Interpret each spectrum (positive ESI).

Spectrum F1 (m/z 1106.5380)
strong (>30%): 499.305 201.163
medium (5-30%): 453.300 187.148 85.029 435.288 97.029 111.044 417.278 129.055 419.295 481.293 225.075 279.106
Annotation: Likely formula C52H80O24 ([M+NH4]+, ion C52H84NO24+). Class: Prenol lipids. Confidence 0.98. It comes off at 337 s.
Peaks:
  85.029 C4H5O2+
  97.029 C5H5O2+
  111.044 C6H7O2+
  129.055 C6H9O3+
  187.148 C14H19+
  201.163 C15H21+
  225.075 C11H13O5+
  279.106 C11H19O8+
  417.278 C29H37O2+
  419.295 C29H39O2+
  435.288 C29H39O3+
  453.300 C29H41O4+
  499.305 C30H43O6+

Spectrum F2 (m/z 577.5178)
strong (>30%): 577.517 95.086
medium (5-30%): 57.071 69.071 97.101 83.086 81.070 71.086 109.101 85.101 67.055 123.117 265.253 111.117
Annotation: Likely formula C37H70O5 ([M+H-H2O]+, ion C37H69O4+). Class: Glycerolipids. Confidence 0.97. It comes off at 448 s.
Peaks:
  57.071 C4H9+
  67.055 C5H7+
  69.071 C5H9+
  71.086 C5H11+
  81.070 C6H9+
  83.086 C6H11+
  85.101 C6H13+
  95.086 C7H11+
  97.101 C7H13+
  109.101 C8H13+
  111.117 C8H15+
  123.117 C9H15+
  265.253 C18H33O+
  577.517 C37H69O4+ precursor

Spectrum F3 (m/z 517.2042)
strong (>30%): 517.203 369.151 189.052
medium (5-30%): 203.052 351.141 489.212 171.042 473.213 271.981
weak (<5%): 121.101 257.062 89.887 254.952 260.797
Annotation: The ion is C25H34NaO10+. Confidence 0.90. It comes off at 350 s.
Peaks:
  121.101 C9H13+
  171.042 C9H8NaO2+
  189.052 C9H10NaO3+
  203.052 C6H12NaO6+
  351.141 C16H24NaO7+
  369.151 C16H26NaO8+
  473.213 C24H34NaO8+ (loss of CO2)
  517.203 C25H34NaO10+ precursor

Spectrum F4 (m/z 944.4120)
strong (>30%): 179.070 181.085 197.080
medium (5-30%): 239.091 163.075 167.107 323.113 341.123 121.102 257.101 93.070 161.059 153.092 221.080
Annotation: Likely formula C44H62O21 ([M+NH4]+, ion C44H66NO21+). Class: Prenol lipids. Confidence 0.94. It comes off at 365 s.
Peaks:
  93.070 C7H9+
  121.102 C9H13+
  153.092 C9H13O2+
  161.059 C10H9O2+
  163.075 C10H11O2+
  167.107 C10H15O2+
  179.070 C10H11O3+
  181.085 C10H13O3+
  197.080 C10H13O4+
  221.080 C12H13O4+
  239.091 C12H15O5+
  257.101 C12H17O6+
  323.113 C16H19O7+
  341.123 C16H21O8+

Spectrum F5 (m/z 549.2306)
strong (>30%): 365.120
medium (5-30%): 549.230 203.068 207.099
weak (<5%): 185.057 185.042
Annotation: Likely formula C26H38O11 ([M+Na]+, ion C26H38NaO11+). Class: Prenol lipids. Confidence 0.99. It comes off at 343 s.
Peaks:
  203.068 C10H12NaO3+
  207.099 C10H16NaO3+
  365.120 C16H22NaO8+
  549.230 C26H38NaO11+ precursor
Candidates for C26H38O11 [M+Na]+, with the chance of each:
  CC(=CCO)CCC=C(C)C(=O)OC1(C)CCC2C(C=O)=COC(OC3OC(CO)C(O)C(O)C3O)C21 (in silico) 0.05
  CC(=CCO)CCC=C(C)C(=O)OC1CC(C)C2C(OC3OC(CO)C(O)C(O)C3O)OC=C(C=O)C12 0.05
  something else 0.90

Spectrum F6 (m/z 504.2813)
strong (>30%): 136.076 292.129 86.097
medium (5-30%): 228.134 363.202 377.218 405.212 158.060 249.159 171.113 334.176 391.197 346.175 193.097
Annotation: Likely formula C25H37N5O6 ([M+H]+, ion C25H38N5O6+). Class: Carboxylic acids and derivatives. Confidence 1.00. It comes off at 346 s.
Peaks:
  86.097 C5H12N+
  136.076 C8H10NO+
  158.060 C10H8NO+
  171.113 C8H15N2O2+
  193.097 C10H13N2O2+
  228.134 C10H18N3O3+
  249.159 C14H21N2O2+
  292.129 C14H18N3O4+
  334.176 C17H24N3O4+
  346.175 C18H24N3O4+
  363.202 C18H27N4O4+
  377.218 C19H29N4O4+
  391.197 C19H27N4O5+
  405.212 C20H29N4O5+ (loss of C5H9NO)

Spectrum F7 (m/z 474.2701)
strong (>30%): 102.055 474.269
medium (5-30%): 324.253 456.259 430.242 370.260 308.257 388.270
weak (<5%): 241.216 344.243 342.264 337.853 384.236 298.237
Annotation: Ion C23H40NO9+; neutral C23H39NO9, RDBE 5; structure open. It comes off at 358 s.
Peaks:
  102.055 C4H8NO2+
  241.216 C15H29O2+
  324.253 C19H34NO3+
  344.243 C18H34NO5+
  370.260 C20H36NO5+
  388.270 C20H38NO6+ (loss of C3H2O3)
  456.259 C23H38NO8+ (loss of H2O)
  474.269 C23H40NO9+ precursor

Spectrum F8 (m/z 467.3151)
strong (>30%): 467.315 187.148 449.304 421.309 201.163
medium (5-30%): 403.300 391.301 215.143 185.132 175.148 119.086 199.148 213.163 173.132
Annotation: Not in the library, but it fragments like Dysolenticin B (CC(C)=CC1C=C(C2CCC3(C)C4=CCC5C(C)(C)C(=O)CCC5(C)C4CCC23C)C(=O)O1) offset by +15.9949 = +O. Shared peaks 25, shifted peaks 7. Ion C30H43O4+, neutral C30H42O4. The scaffold is a hypothesis. It comes off at 333 s.
Peaks:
  119.086 C9H11+
  173.132 C13H17+
  175.148 C13H19+
  185.132 C14H17+
  187.148 C14H19+
  199.148 C15H19+
  201.163 C15H21+
  213.163 C16H21+
  215.143 C15H19O+
  403.300 C29H39O+ (loss of CH2O2 + H2O)
  421.309 C29H41O2+ (loss of CH2O2)
  449.304 C30H41O3+ (loss of H2O)
  467.315 C30H43O4+ precursor

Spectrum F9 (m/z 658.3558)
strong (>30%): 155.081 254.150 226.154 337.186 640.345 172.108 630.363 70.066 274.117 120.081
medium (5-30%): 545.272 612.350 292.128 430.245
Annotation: Likely formula C32H47N7O8 ([M+H]+, ion C32H48N7O8+). Class: Carboxylic acids and derivatives. Confidence 0.99. It comes off at 338 s.
Peaks:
  70.066 C4H8N+
  120.081 C8H10N+
  155.081 C7H11N2O2+
  172.108 C7H14N3O2+
  226.154 C11H20N3O2+
  254.150 C12H20N3O3+
  274.117 C12H14N6O2+•
  430.245 C22H32N5O4+
  545.272 C26H37N6O7+
  612.350 C31H46N7O6+ (loss of CH2O2)
  630.363 C31H48N7O7+ (loss of CO)
  640.345 C32H46N7O7+ (loss of H2O)

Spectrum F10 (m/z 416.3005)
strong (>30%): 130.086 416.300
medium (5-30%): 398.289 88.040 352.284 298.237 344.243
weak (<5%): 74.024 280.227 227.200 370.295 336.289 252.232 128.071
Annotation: Likely formula C22H41NO6 ([M+H]+, ion C22H42NO6+). Class: Carboxylic acids and derivatives. Confidence 0.77. It comes off at 378 s.
Peaks:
  74.024 C2H4NO2+
  88.040 C3H6NO2+
  130.086 C6H12NO2+
  298.237 C17H32NO3+
  344.243 C18H34NO5+ (loss of C4H8O)
  352.284 C21H38NO3+ (loss of CH2O2 + H2O)
  398.289 C22H40NO5+ (loss of H2O)
  416.300 C22H42NO6+ precursor

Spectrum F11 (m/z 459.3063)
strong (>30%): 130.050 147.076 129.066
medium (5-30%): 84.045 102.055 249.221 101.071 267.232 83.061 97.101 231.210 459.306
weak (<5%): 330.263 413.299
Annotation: Likely formula C23H42N2O7 ([M+H]+, ion C23H43N2O7+). Class: Carboxylic acids and derivatives. Confidence 0.99. It comes off at 404 s.
Peaks:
  83.061 C4H7N2+
  84.045 C4H6NO+
  97.101 C7H13+
  101.071 C4H9N2O+
  102.055 C4H8NO2+
  129.066 C5H9N2O2+
  130.050 C5H8NO3+
  147.076 C5H11N2O3+
  231.210 C17H27+
  249.221 C17H29O+
  267.232 C17H31O2+
  330.263 C18H36NO4+
  459.306 C23H43N2O7+ precursor

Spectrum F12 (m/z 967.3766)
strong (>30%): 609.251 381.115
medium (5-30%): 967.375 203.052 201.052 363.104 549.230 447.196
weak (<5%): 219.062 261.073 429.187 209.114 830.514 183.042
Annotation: Likely formula C44H64O22 ([M+Na]+, ion C44H64NaO22+). Class: Prenol lipids. Confidence 0.97. It comes off at 352 s.
Peaks:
  201.052 C10H10NaO3+
  203.052 C6H12NaO6+
  219.062 C10H12NaO4+
  363.104 C16H20NaO8+
  381.115 C16H22NaO9+
  447.196 C31H27O3+
  549.230 C26H38NaO11+
  609.251 C28H42NaO13+
  967.375 C44H64NaO22+ precursor

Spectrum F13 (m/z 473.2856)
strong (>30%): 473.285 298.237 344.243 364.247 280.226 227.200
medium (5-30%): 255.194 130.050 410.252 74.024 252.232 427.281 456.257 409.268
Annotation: Tentative composition C23H41N2O8+. Confidence 0.65. It comes off at 346 s.
Peaks:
  74.024 C2H4NO2+
  130.050 C5H8NO3+
  227.200 C14H27O2+
  252.232 C16H30NO+
  280.226 C17H30NO2+
  298.237 C17H32NO3+
  344.243 C18H34NO5+
  364.247 C21H34NO4+
  427.281 C22H39N2O6+ (loss of CH2O2)
  456.257 C23H38NO8+ (loss of NH3)
  473.285 C23H41N2O8+ precursor

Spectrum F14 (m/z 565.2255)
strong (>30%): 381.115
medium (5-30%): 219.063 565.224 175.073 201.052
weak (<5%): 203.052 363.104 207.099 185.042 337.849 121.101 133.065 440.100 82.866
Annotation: Likely formula C26H38O12 ([M+Na]+, ion C26H38NaO12+). Class: Prenol lipids. Confidence 0.97. It comes off at 333 s.
Peaks:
  175.073 C9H12NaO2+
  201.052 C10H10NaO3+
  219.063 C10H12NaO4+
  381.115 C16H22NaO9+
  565.224 C26H38NaO12+ precursor

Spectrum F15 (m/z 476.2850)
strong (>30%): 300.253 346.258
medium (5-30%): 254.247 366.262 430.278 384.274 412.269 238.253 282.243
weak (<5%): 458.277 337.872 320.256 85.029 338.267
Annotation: Likely formula C23H41NO9 ([M+H]+, ion C23H42NO9+). Class: Carboxylic acids and derivatives. Confidence 0.86. It comes off at 395 s.
Peaks:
  238.253 C16H32N+
  254.247 C16H32NO+
  282.243 C17H32NO2+
  300.253 C17H34NO3+
  346.258 C18H36NO5+
  384.274 C21H38NO5+ (loss of C2H4O4)
  412.269 C22H38NO6+ (loss of CH2O2 + H2O)

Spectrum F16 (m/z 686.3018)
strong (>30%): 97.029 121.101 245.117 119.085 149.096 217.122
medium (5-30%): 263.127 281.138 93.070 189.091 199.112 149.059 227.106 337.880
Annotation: Likely formula C32H44O15 ([M+NH4]+, ion C32H48NO15+). Confidence 0.94. It comes off at 369 s.
Peaks:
  93.070 C7H9+
  97.029 C5H5O2+
  119.085 C9H11+
  121.101 C9H13+
  149.059 C9H9O2+
  149.096 C10H13O+
  189.091 C12H13O2+
  199.112 C14H15O+
  217.122 C14H17O2+
  227.106 C15H15O2+
  245.117 C15H17O3+
  263.127 C15H19O4+
  281.138 C15H21O5+

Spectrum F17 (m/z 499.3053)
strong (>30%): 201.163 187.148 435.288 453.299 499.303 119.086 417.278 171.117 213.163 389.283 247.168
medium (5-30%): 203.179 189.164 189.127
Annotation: The ion is C30H43O6+. Confidence 1.00. It comes off at 338 s.
Peaks:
  119.086 C9H11+
  171.117 C13H15+
  187.148 C14H19+
  189.127 C13H17O+
  189.164 C14H21+
  201.163 C15H21+
  203.179 C15H23+
  213.163 C16H21+
  389.283 C28H37O+
  417.278 C29H37O2+ (loss of CH6O4)
  435.288 C29H39O3+ (loss of CH2O2 + H2O)
  453.299 C29H41O4+ (loss of CH2O2)
  499.303 C30H43O6+ precursor

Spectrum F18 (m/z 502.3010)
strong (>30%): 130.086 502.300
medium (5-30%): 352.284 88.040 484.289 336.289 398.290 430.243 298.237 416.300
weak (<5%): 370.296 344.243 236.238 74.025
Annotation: Best formula C25H43NO9 as [M+H]+; not identified further. It comes off at 387 s.
Peaks:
  88.040 C3H6NO2+
  130.086 C6H12NO2+
  298.237 C17H32NO3+
  336.289 C21H38NO2+
  344.243 C18H34NO5+
  352.284 C21H38NO3+
  370.296 C21H40NO4+
  398.290 C22H40NO5+
  416.300 C22H42NO6+ (loss of C3H2O3)
  430.243 C21H36NO8+ (loss of C4H8O)
  484.289 C25H42NO8+ (loss of H2O)
  502.300 C25H44NO9+ precursor

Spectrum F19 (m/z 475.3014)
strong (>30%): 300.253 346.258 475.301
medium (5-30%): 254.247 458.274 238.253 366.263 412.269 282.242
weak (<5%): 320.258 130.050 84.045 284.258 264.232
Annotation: Tentative composition C23H43N2O8+. Confidence 0.51. It comes off at 349 s.
Peaks:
  238.253 C16H32N+
  254.247 C16H32NO+
  282.242 C17H32NO2+
  300.253 C17H34NO3+
  320.258 C20H34NO2+
  346.258 C18H36NO5+
  366.263 C21H36NO4+
  412.269 C22H38NO6+ (loss of CH5NO2)
  458.274 C23H40NO8+ (loss of NH3)
  475.301 C23H43N2O8+ precursor

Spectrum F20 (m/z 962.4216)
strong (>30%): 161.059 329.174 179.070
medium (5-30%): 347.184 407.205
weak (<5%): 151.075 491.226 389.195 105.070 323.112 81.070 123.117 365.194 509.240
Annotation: Likely formula C44H64O22 ([M+NH4]+, ion C44H68NO22+). Class: Prenol lipids. This ion alone may not settle the call. Confidence 0.90. It comes off at 352 s.
Peaks:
  161.059 C10H9O2+
  179.070 C10H11O3+
  329.174 C20H25O4+
  347.184 C20H27O5+
  407.205 C22H31O7+

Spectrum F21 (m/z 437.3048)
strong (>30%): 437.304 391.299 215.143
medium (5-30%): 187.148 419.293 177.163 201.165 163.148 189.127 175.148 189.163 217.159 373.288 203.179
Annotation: The ion is C29H41O3+. Confidence 1.00. It comes off at 333 s.
Peaks:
  163.148 C12H19+
  175.148 C13H19+
  177.163 C13H21+
  187.148 C14H19+
  189.127 C13H17O+
  189.163 C14H21+
  201.165 C15H21+
  203.179 C15H23+
  215.143 C15H19O+
  217.159 C15H21O+
  373.288 C28H37+ (loss of CH2O2 + H2O)
  391.299 C28H39O+ (loss of CH2O2)
  437.304 C29H41O3+ precursor

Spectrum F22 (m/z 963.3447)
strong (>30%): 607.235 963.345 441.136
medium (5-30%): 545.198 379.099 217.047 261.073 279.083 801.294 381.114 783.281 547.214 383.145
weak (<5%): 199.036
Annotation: Likely formula C44H60O22 ([M+Na]+, ion C44H60NaO22+). Class: Prenol lipids. Confidence 0.99. It comes off at 341 s.
Peaks:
  199.036 C10H8NaO3+
  217.047 C10H10NaO4+
  261.073 C12H14NaO5+
  279.083 C12H16NaO6+
  379.099 C16H20NaO9+
  381.114 C16H22NaO9+
  441.136 C18H26NaO11+
  545.198 C26H34NaO11+
  547.214 C26H36NaO11+
  607.235 C28H40NaO13+
  783.281 C38H48NaO16+
  801.294 C38H50NaO17+
  963.345 C44H60NaO22+ precursor

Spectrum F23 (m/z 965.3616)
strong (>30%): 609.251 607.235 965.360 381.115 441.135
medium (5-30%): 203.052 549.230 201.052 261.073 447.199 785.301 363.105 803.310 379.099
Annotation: Likely formula C44H62O22 ([M+Na]+, ion C44H62NaO22+). Class: Prenol lipids. Confidence 0.98. It comes off at 347 s.
Peaks:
  201.052 C10H10NaO3+
  203.052 C6H12NaO6+
  261.073 C12H14NaO5+
  363.105 C16H20NaO8+
  379.099 C16H20NaO9+
  381.115 C16H22NaO9+
  441.135 C18H26NaO11+
  447.199 C22H32NaO8+
  549.230 C26H38NaO11+
  607.235 C28H40NaO13+
  609.251 C28H42NaO13+
  785.301 C38H50NaO16+
  803.310 C38H52NaO17+
  965.360 C44H62NaO22+ precursor

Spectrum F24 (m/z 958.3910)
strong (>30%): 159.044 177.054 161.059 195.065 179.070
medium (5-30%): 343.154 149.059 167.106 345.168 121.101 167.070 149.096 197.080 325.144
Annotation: Likely formula C44H60O22 ([M+NH4]+, ion C44H64NO22+). This ion alone may not settle the call. Confidence 0.91. It comes off at 343 s.
Peaks:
  121.101 C9H13+
  149.059 C9H9O2+
  149.096 C10H13O+
  159.044 C10H7O2+
  161.059 C10H9O2+
  167.070 C9H11O3+
  167.106 C10H15O2+
  177.054 C10H9O3+
  179.070 C10H11O3+
  195.065 C10H11O4+
  197.080 C10H13O4+
  325.144 C20H21O4+
  343.154 C20H23O5+

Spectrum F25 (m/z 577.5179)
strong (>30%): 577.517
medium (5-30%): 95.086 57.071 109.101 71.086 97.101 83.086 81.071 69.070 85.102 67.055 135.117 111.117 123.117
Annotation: Tentative composition C37H69O4+. It comes off at 507 s.
Peaks:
  57.071 C4H9+
  67.055 C5H7+
  69.070 C5H9+
  71.086 C5H11+
  81.071 C6H9+
  83.086 C6H11+
  85.102 C6H13+
  95.086 C7H11+
  97.101 C7H13+
  109.101 C8H13+
  111.117 C8H15+
  123.117 C9H15+
  135.117 C10H15+
  577.517 C37H69O4+ precursor

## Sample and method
Organism or sample type: Rotheca myricoides
Instrument: Orbitrap Fusion
Study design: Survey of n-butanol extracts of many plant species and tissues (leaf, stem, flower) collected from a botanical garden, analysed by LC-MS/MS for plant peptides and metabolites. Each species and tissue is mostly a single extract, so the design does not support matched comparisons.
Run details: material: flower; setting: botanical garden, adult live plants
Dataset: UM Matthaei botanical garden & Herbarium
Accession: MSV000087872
